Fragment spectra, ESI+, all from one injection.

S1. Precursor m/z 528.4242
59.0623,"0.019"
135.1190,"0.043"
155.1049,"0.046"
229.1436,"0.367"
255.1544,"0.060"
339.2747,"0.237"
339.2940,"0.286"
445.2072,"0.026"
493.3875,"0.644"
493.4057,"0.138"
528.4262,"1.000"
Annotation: Composition C30H58NO6+; not identified further. Class: Glycerolipids. Confidence 0.99. Retention 230 s.
Peak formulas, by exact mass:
229.1436: C12H21O4+
493.3875: C30H53O5+
528.4262: precursor

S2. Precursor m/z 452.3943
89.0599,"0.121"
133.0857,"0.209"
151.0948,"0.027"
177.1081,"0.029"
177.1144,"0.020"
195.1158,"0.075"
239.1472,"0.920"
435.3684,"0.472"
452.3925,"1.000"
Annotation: C24H54NO6+; most likely C24H50O6 as [M+NH4]+. No structure assigned. Class: Organooxygen compounds. Confidence 0.98. Retention 150 s.
Candidates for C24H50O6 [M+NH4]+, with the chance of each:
CCCCCCCCCCCCCCOCCOCCOCCOCCOCCO, p=43%
CCCCCCCCCCCCC(C)OCCOCCOCCOCCOCCO (in silico), p=5%
other, p=52%
Peak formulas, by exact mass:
239.1472: C10H23O6+
435.3684: C24H51O6+
452.3925: precursor

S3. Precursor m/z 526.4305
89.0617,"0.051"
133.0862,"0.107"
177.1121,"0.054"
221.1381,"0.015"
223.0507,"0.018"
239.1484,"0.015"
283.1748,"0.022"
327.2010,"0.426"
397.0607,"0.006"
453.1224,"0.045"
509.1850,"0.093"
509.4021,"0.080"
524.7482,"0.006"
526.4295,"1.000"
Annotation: C27H60NO8+; most likely C27H56O8 as [M+NH4]+. No structure assigned. Class: Organooxygen compounds. Confidence 0.92. Retention 117 s.
Peak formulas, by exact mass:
283.1748: C12H27O7+
327.2010: C14H31O8+
509.4021: C27H57O8+
526.4295: precursor

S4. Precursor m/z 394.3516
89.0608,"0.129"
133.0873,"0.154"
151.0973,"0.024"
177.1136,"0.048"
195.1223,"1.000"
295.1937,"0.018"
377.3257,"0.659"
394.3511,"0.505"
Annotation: C21H48NO5+; most likely C21H44O5 as [M+NH4]+. No structure assigned. Class: Organooxygen compounds. Confidence 0.95. Retention 129 s.
Candidates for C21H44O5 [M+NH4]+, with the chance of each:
2-[2-[2-(2-tridecoxyethoxy)ethoxy]ethoxy]ethanol, CCCCCCCCCCCCCOCCOCCOCCOCCO, p=26%
2-[2-[2-[2-(11-methyldodecoxy)ethoxy]ethoxy]ethoxy]ethanol, CC(C)CCCCCCCCCCOCCOCCOCCOCCO, p=3%
other, p=71%
Peak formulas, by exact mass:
195.1223: C8H19O5+
377.3257: C21H45O5+
394.3511: precursor

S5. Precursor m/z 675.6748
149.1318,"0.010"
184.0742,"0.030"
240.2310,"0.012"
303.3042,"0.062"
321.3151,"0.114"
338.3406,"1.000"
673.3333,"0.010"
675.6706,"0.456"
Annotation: Composition C44H87N2O2+; not identified further. Class: Fatty Acyls. Confidence 0.98. Retention 264 s.
Peak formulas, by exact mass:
303.3042: C22H39+
321.3151: C22H41O+
338.3406: C22H44NO+
675.6706: precursor

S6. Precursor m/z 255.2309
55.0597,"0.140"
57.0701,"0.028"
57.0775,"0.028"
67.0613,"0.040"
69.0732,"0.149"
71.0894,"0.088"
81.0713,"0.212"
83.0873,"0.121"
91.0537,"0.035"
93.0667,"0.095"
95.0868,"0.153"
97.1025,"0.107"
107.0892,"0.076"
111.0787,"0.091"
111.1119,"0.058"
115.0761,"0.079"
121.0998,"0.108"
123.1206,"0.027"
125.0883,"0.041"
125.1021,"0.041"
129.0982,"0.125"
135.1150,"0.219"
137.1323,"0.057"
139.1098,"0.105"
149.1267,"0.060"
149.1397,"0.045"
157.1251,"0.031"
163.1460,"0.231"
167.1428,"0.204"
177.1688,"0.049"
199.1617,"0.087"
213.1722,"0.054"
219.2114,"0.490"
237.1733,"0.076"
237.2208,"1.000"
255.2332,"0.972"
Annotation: Composition C16H31O2+; not identified further. Confidence 1.00. Retention 126 s.
Peak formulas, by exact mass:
81.0713: C6H9+
95.0868: C7H11+
97.1025: C7H13+
115.0761: C6H11O2+
121.0998: C9H13+
137.1323: C10H17+
167.1428: C11H19O+
219.2114: C16H27+
237.2208: C16H29O+
255.2332: precursor

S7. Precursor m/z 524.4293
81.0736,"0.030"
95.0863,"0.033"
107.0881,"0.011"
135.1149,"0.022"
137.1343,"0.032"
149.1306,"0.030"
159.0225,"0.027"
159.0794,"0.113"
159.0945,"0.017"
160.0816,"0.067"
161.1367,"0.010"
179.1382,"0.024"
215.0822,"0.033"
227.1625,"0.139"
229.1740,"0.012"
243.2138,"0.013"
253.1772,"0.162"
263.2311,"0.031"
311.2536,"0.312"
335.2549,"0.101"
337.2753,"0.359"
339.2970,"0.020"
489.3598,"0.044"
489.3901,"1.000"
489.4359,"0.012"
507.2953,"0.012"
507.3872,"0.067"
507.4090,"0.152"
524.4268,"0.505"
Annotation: [M+NH4]+ of DG 28:3, C31H54O5 (rule-based lipid annotation). Retention 310 s.
Peak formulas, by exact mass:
159.0794: C11H11O+
227.1625: C13H23O3+
337.2753: C21H37O3+
489.3901: C31H53O4+
524.4268: precursor

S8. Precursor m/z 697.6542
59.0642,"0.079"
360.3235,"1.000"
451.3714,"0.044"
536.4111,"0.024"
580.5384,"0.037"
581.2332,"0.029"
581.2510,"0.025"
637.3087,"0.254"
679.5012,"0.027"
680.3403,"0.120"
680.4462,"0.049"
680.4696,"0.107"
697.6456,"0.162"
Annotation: Composition C44H86N2NaO2+; not identified further. Another ion of the same compound would help confirm this. Confidence 0.96. Retention 266 s.

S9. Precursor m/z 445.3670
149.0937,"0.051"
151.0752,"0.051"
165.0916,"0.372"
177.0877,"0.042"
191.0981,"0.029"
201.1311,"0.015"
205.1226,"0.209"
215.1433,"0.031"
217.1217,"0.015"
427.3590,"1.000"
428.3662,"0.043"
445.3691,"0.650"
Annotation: Composition C29H49O3+; not identified further. Class: Prenol lipids. Confidence 1.00. Retention 239 s.
Candidates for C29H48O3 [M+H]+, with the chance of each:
Cc1c(C)c2c(c(C)c1O)CCC(C)(CCCC(C)CCCC(C)CCCC(C)C=O)O2 (in silico), p=9%
CC(C)=CCCC(C)CCCC(C)CCCC(C)(O)CCC1=C(C)C(=O)C(C)=C(C)C1=O, p=3%
other, p=88%
Peak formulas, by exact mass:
151.0752: C9H11O2+
165.0916: C10H13O2+
205.1226: C13H17O2+
427.3590: C29H47O2+
445.3691: precursor

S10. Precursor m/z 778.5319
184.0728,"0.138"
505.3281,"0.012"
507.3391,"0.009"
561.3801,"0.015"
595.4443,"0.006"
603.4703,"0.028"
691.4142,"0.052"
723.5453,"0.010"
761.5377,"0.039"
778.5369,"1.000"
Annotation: [M+H]+ of PC 36:6, C44H76NO8P (rule-based lipid annotation). Only the total of carbons and double bonds is known. Retention 309 s.
Peak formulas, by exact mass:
184.0728: C5H15NO4P+
505.3281: C26H50O7P+
778.5369: precursor

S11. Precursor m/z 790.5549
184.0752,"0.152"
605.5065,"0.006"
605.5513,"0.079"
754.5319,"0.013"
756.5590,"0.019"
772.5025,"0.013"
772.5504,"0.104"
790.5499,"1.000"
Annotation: Lipid: PS 36:1 (C42H80NO10P, [M+H]+). Retention 259 s.
Peak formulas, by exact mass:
605.5513: C39H73O4+
754.5319: C42H77NO8P+
772.5504: C42H79NO9P+
790.5499: precursor

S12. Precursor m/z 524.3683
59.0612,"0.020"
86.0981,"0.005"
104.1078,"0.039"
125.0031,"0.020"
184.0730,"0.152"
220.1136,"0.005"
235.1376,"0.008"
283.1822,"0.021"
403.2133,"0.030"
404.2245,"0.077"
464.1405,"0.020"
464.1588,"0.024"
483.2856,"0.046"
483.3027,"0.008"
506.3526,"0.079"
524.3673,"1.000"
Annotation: [M+H]+ of LPC 18:0, C26H54NO7P (rule-based lipid annotation). Retention 143 s.
Peak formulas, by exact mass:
104.1078: C5H14NO+
184.0730: C5H15NO4P+
524.3673: precursor

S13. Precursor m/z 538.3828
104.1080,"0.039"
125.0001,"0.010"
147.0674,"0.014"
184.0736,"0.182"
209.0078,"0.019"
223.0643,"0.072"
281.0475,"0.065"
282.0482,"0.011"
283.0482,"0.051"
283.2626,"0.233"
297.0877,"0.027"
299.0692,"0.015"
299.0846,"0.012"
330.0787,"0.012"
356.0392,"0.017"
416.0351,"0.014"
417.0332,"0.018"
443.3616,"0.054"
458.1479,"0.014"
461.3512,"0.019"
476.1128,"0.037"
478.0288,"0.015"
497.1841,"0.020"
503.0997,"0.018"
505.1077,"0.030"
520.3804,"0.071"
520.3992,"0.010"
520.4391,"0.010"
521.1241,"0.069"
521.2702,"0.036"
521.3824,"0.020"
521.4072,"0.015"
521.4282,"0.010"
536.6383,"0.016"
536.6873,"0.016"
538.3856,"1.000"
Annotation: [M+H]+ of LPC 19:0, C27H56NO7P (rule-based lipid annotation). Retention 169 s.
Peak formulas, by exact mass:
104.1080: C5H14NO+
125.0001: C2H6O4P+
184.0736: C5H15NO4P+
283.2626: C18H35O2+
520.3804: C27H55NO6P+
538.3856: precursor

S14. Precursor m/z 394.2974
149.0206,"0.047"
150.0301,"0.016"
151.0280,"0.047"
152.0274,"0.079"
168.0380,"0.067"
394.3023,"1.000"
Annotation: No annotation. Retention 247 s.

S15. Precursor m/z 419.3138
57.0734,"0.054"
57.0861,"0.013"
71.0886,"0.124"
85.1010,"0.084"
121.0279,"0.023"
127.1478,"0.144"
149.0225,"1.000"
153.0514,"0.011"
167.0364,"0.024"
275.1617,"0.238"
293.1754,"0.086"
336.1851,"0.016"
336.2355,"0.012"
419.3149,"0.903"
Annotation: Composition C26H43O4+; not identified further. Class: Benzene and substituted derivatives. Confidence 0.99. Retention 289 s.
Peak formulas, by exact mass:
85.1010: C6H13+
127.1478: C9H19+
149.0225: C8H5O3+
275.1617: C17H23O3+
293.1754: C17H25O4+
419.3149: precursor

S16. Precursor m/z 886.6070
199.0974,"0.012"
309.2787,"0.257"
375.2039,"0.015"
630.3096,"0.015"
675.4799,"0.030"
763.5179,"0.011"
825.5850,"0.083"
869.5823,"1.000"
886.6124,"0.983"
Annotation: Unknown. Retention 128 s.

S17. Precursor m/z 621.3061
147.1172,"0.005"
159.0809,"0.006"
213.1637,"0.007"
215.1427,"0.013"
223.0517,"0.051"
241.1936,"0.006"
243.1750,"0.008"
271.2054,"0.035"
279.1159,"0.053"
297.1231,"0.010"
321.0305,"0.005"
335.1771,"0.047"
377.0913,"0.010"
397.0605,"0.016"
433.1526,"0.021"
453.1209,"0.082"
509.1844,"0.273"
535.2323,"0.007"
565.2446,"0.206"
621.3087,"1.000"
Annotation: C33H51O7P2+; most likely C33H50O7P2 as [M+H]+. No structure assigned. Class: Benzene and substituted derivatives. Confidence 0.94. Retention 284 s.
Candidates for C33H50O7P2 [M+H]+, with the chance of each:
CC(C)(C)c1ccc(OP2OCC3(CO2)COP(=O)(Oc2ccc(C(C)(C)C)cc2C(C)(C)C)OC3)c(C(C)(C)C)c1, p=30%
CC(C)(C)c1ccc(OP2(=O)OCC3(CO2)COP(=O)(c2ccc(C(C)(C)C)cc2C(C)(C)C)OC3)c(C(C)(C)C)c1 (in silico), p=4%
other, p=66%
Peak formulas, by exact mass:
215.1427: C15H19O+
223.0517: C11H12O3P+
271.2054: C19H27O+
397.0605: C17H19O7P2+
433.1526: C19H31O7P2+
453.1209: C21H27O7P2+
509.1844: C25H35O7P2+
565.2446: C29H43O7P2+
621.3087: precursor

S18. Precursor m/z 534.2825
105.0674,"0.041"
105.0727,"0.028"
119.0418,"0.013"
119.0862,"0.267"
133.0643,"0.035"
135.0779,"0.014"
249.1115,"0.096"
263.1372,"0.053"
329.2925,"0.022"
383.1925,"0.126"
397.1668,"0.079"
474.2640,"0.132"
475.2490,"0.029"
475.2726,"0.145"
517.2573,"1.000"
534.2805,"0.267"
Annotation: Ion C23H45NNaO11+; neutral C23H45NO11, RDBE 2; structure open. Retention 112 s.
Peak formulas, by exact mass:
119.0862: C9H11+
383.1925: C16H31O10+
474.2640: C21H41NNaO9+
517.2573: C23H42NaO11+

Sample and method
Organism: Homo sapiens
Dose: 1 uM
Time: 7 days
Material: white adipose tissue
Method: positive ion mode
Project: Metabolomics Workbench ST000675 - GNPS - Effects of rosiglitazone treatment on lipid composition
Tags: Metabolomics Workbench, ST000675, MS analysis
